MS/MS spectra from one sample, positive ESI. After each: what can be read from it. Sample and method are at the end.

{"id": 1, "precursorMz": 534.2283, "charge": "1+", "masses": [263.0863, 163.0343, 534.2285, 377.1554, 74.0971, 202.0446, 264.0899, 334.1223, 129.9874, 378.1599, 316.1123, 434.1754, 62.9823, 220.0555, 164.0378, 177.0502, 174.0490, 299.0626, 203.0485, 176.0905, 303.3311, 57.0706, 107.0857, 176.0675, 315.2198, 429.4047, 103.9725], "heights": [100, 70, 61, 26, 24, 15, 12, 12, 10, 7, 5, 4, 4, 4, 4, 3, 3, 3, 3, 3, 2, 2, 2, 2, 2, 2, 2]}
Unknown. tR 482 s.

{"id": 2, "precursorMz": 344.2583, "charge": "1+", "masses": [159.1169, 173.1326, 329.1741, 267.2107, 181.0496, 185.1324, 95.0860, 81.0704, 69.0705, 123.1170, 149.1324, 285.2207, 169.1011, 121.1013, 211.1477, 225.1640, 107.0858, 160.1202, 93.0704, 174.1357, 209.0443, 109.1015, 171.1166, 183.1172, 207.0650, 197.1329, 60.0451, 117.0701, 187.1483, 268.2144, 83.0858, 74.0971, 131.0858, 57.0706, 199.1473, 227.1784], "heights": [100, 79, 43, 36, 27, 27, 25, 23, 22, 22, 20, 19, 17, 16, 16, 16, 16, 15, 14, 14, 13, 13, 12, 11, 11, 11, 10, 10, 10, 9, 9, 8, 8, 7, 6, 6], "label": ["C12H15+", "C13H17+", "", "C20H27+", "", "C14H17+", "C7H11+", "C6H9+", "C5H9+", "C9H15+", "C11H17+", "", "C13H13+", "", "C16H19+", "C17H21+", "C8H11+", "", "C7H9+", "", "", "C8H13+", "C13H15+", "C14H15+", "", "C15H17+", "C2H6NO+", "C9H9+", "C14H19+", "", "C6H11+", "C4H12N+", "C10H11+", "C4H9+", "", ""]}
C22H34NO2+; most likely C22H33NO2 as [M+H]+. No structure assigned. tR 483 s.

{"id": 3, "precursorMz": 312.2319, "charge": "1+", "masses": [253.1949, 211.1481, 155.0855, 197.1324, 254.1984, 60.0451, 95.0859, 212.1512, 81.0704, 190.0624, 109.1013, 169.1010, 69.0704, 189.0547, 183.1167, 185.1328, 159.1170, 208.0723, 173.1325, 156.0886, 207.0653, 147.0440, 123.1170, 74.0970, 185.0957, 137.1325, 133.1011, 157.1012, 124.0155, 171.1168, 143.0856, 93.0705, 198.1361, 83.0860, 141.0697, 187.1115], "heights": [100, 74, 48, 28, 23, 19, 14, 14, 12, 11, 11, 10, 10, 9, 8, 8, 8, 8, 7, 7, 7, 6, 6, 6, 5, 5, 5, 5, 5, 4, 4, 4, 4, 4, 4, 4], "label": ["C19H25+", "C16H19+", "C12H11+", "C15H17+", "", "C2H6NO+", "C7H11+", "", "C6H9+", "", "C8H13+", "C13H13+", "C5H9+", "", "C14H15+", "C14H17+", "C12H15+", "", "C13H17+", "", "", "", "C9H15+", "C4H12N+", "C13H13O+", "C10H17+", "", "C12H13+", "", "C13H15+", "C11H11+", "C7H9+", "", "C6H11+", "", ""]}
Ion formula C21H30NO+; adduct and structure open. tR 482 s.

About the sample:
Source given for the study: environmental samples
Mass spectrometer: Q Exactive HF
Preparation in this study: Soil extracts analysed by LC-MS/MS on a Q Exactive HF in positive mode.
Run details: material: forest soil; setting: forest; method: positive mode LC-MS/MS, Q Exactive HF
Dataset: Tuebingen Forest Soil Meta-Metabolome
Accession: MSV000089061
